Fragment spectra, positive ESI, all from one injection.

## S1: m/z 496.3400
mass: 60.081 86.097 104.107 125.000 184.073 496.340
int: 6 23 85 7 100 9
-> Lipid: LPC 16:0 (C24H50NO7P, [M+H]+). Branching and the place of the chain on the backbone are not determined. It comes off at 6.2 min.
Peak formulas, by exact mass: 60.081 = C3H10N+; 86.097 = C5H12N+; 104.107 = C5H14NO+; 125.000 = C2H6O4P+; 184.073 = C5H15NO4P+; 496.340 = C24H51NO7P+ (precursor)

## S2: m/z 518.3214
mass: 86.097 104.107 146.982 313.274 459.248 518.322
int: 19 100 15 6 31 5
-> C24H50NO7P, seen as [M+Na]+: LPC 16:0. It comes off at 6.2 min.
Peak formulas, by exact mass: 86.097 = C5H12N+; 104.107 = C5H14NO+; 146.982 = C2H5NaO4P+; 313.274 = C19H37O3+; 459.248 = C21H41NaO7P+ loss of C3H9N; 518.322 = C24H50NNaO7P+ (precursor)

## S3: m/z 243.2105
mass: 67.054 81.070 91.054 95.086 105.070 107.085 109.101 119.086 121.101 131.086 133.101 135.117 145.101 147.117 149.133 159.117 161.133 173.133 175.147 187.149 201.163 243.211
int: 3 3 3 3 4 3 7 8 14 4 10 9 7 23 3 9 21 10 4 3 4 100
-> Ion formula C18H27+; adduct and structure open. It comes off at 6.2 min.
Candidates for C18H28O [M+H-H2O]+, with the chance of each: 0.04 CCC=CCC=CCC=CC=CC(O)CC=CCC (in silico); 0.03 CCC=CCC=CC=CC(O)CC=CCC=CCC (in silico); 0.03 CCC=CCC=CCC=CCC=CC=CC(O)CC (in silico); 0.90 other
Peak formulas, by exact mass: 67.054 = C5H7+ loss of C13H20; 81.070 = C6H9+ loss of C12H18; 91.054 = C7H7+ loss of C11H20; 95.086 = C7H11+ loss of C11H16; 105.070 = C8H9+ loss of C10H18; 107.085 = C8H11+ loss of C10H16; 109.101 = C8H13+ loss of C10H14; 119.086 = C9H11+ loss of C9H16; 121.101 = C9H13+ loss of C9H14; 131.086 = C10H11+ loss of C8H16; 133.101 = C10H13+ loss of C8H14; 135.117 = C10H15+ loss of C8H12; 145.101 = C11H13+ loss of C7H14; 147.117 = C11H15+ loss of C7H12; 149.133 = C11H17+ loss of C7H10; 159.117 = C12H15+ loss of C6H12; 161.133 = C12H17+ loss of C6H10; 173.133 = C13H17+ loss of C5H10; 175.147 = C13H19+ loss of C5H8; 187.149 = C14H19+ loss of C4H8; 243.211 = C18H27+ (precursor)

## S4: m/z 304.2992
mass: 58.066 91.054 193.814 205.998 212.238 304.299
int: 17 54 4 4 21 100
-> [M]+ of C21H38N: Benzododecinium, CCCCCCCCCCCC[N+](C)(C)Cc1ccccc1, or an isomer much like it. Class: Benzene and substituted derivatives. It comes off at 6.2 min.
Candidates for C21H38N [M]+, with the chance of each: 0.97 Benzododecinium, CCCCCCCCCCCC[N+](C)(C)Cc1ccccc1; 0.03 other
Peak formulas, by exact mass: 58.066 = C3H8N+; 91.054 = C7H7+; 212.238 = C14H30N+ loss of C7H8; 304.299 = C21H38N+ (precursor)

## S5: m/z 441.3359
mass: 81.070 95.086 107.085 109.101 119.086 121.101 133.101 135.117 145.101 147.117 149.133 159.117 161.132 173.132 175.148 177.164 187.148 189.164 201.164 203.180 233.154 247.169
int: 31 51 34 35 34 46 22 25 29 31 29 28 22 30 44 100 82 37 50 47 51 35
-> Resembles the [M+H-2H2O]+ spectrum of Obeticholic acid (CCC1C(O)C2C3CCC(C(C)CCC(=O)O)C3(C)CCC2C2(C)CCC(O)CC12, m/z 385.3101); the precursor differs by +C3H4O. That gives C29H45O3+. Treat the relationship as a lead only. It comes off at 6.4 min.
Peak formulas, by exact mass: 81.070 = C6H9+; 95.086 = C7H11+; 107.085 = C8H11+; 109.101 = C8H13+; 119.086 = C9H11+; 121.101 = C9H13+; 133.101 = C10H13+; 135.117 = C10H15+; 145.101 = C11H13+; 147.117 = C11H15+; 149.133 = C11H17+; 159.117 = C12H15+; 161.132 = C12H17+; 173.132 = C13H17+; 175.148 = C13H19+; 177.164 = C13H21+; 187.148 = C14H19+; 189.164 = C14H21+; 201.164 = C15H21+; 203.180 = C15H23+; 233.154 = C15H21O2+; 247.169 = C16H23O2+ loss of C13H22O

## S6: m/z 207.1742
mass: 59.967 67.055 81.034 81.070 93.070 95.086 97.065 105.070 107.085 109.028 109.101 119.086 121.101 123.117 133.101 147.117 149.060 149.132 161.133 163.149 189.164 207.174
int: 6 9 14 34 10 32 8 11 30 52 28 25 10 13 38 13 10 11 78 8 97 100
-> Ion formula C14H23O+; adduct and structure open. It comes off at 6.4 min.
Peak formulas, by exact mass: 67.055 = C5H7+ loss of C9H16O; 81.034 = C5H5O+ loss of C9H18; 81.070 = C6H9+ loss of C8H14O; 93.070 = C7H9+ loss of C7H14O; 95.086 = C7H11+ loss of C7H12O; 97.065 = C6H9O+ loss of C8H14; 105.070 = C8H9+ loss of C6H14O; 107.085 = C8H11+ loss of C6H12O; 109.101 = C8H13+ loss of C6H10O; 119.086 = C9H11+ loss of C5H12O; 121.101 = C9H13+ loss of C5H10O; 123.117 = C9H15+ loss of C5H8O; 133.101 = C10H13+ loss of C4H10O; 147.117 = C11H15+ loss of C3H8O; 149.132 = C11H17+ loss of C3H6O; 161.133 = C12H17+ loss of C2H6O; 163.149 = C12H19+ loss of C2H4O; 189.164 = C14H21+ loss of H2O; 207.174 = C14H23O+ (precursor)

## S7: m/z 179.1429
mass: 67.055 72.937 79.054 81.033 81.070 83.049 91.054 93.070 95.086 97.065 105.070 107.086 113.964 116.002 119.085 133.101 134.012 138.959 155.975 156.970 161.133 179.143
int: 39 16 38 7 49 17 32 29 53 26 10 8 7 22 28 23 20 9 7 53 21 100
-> Ion formula C12H19O+; adduct and structure open. It comes off at 6.5 min.
Peak formulas, by exact mass: 67.055 = C5H7+ loss of C7H12O; 79.054 = C6H7+ loss of C6H12O; 81.033 = C5H5O+ loss of C7H14; 81.070 = C6H9+ loss of C6H10O; 83.049 = C5H7O+ loss of C7H12; 91.054 = C7H7+ loss of C5H12O; 93.070 = C7H9+ loss of C5H10O; 95.086 = C7H11+ loss of C5H8O; 97.065 = C6H9O+ loss of C6H10; 105.070 = C8H9+ loss of C4H10O; 107.086 = C8H11+ loss of C4H8O; 119.085 = C9H11+ loss of C3H8O; 133.101 = C10H13+ loss of C2H6O; 161.133 = C12H17+ loss of H2O; 179.143 = C12H19O+ (precursor)

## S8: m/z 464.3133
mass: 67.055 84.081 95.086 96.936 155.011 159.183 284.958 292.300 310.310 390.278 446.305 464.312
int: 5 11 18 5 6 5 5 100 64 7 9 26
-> C23H46NO6P, [M+H]+: LPE O-18:2 or an isomer (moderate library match). It comes off at 6.5 min.
Peak formulas, by exact mass: 84.081 = C5H10N+; 95.086 = C7H11+; 155.011 = C3H8O5P+; 292.300 = C20H38N+ loss of C3H9O6P; 310.310 = C20H40NO+ loss of C3H7O5P; 390.278 = C20H41NO4P+ loss of C3H6O2; 464.312 = C23H47NO6P+ (precursor)

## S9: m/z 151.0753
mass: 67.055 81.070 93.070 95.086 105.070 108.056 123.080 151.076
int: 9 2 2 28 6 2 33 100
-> Ion formula C9H11O2+; adduct and structure open. It comes off at 6.5 min.
Peak formulas, by exact mass: 67.055 = C5H7+ loss of C4H4O2; 81.070 = C6H9+ loss of C3H2O2; 93.070 = C7H9+ loss of C2H2O2; 95.086 = C7H11+ loss of C2O2; 105.070 = C8H9+ loss of CH2O2; 123.080 = C8H11O+ loss of CO; 151.076 = C9H11O2+ (precursor)

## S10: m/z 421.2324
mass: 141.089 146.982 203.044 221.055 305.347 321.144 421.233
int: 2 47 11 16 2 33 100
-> C18H39NaO7P+; most likely C18H39O7P as [M+Na]+. No structure assigned. It comes off at 6.5 min.
Candidates for C18H39O7P [M+Na]+, with the chance of each: 0.17 Tri(butoxyethyl)phosphate, CCCCOCCOP(=O)(OCCOCCCC)OCCOCCCC; 0.83 other
Peak formulas, by exact mass: 141.089 = C6H14NaO2+; 146.982 = C2H5NaO4P+; 203.044 = C6H13NaO4P+; 221.055 = C6H15NaO5P+; 321.144 = C12H27NaO6P+ loss of C6H12O; 421.233 = C18H39NaO7P+ (precursor)

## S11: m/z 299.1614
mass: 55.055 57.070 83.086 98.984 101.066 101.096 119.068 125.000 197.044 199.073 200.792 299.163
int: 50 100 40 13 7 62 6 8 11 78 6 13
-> [M+H]+, C12H27O6P, CCCCOCCOP(=O)(O)OCCOCCCC, Bis(2-butoxyethyl) hydrogen phosphate [level 2] A positional isomer or stereoisomer could give the same spectrum. It comes off at 6.6 min.
Peak formulas, by exact mass: 55.055 = C4H7+; 57.070 = C4H9+; 83.086 = C6H11+; 98.984 = H4O4P+; 101.096 = C6H13O+ loss of C6H15O5P; 199.073 = C6H16O5P+ loss of C6H12O; 299.163 = C12H28O6P+ (precursor)

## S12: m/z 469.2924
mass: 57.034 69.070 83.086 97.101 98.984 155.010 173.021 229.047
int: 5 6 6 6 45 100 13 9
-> Lipid LPG O-16:1 (C22H45O8P, [M+H]+); chains and positions are not fixed. It comes off at 6.6 min.
Peak formulas, by exact mass: 57.034 = C3H5O+; 69.070 = C5H9+; 83.086 = C6H11+; 97.101 = C7H13+; 98.984 = H4O4P+; 155.010 = C3H8O5P+; 173.021 = C3H10O6P+; 229.047 = C6H14O7P+

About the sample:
Species: Mus musculus
Acquired on: Q Exactive
Preparation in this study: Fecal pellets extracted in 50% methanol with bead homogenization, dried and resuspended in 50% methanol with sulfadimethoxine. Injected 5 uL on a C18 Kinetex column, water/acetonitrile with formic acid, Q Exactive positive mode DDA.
Run details: strain: C57BL/6N; setting: normal light:dark cycle; treatment: vehicle (borate-buffered saline); social defeat: SD; material: feces; latitude and longitude as deposited: 40.10 N, 107.25 W; method: C18 reverse phase, positive mode, Q Exactive; time: day 62
Project: ONR Primary - Stool
Repository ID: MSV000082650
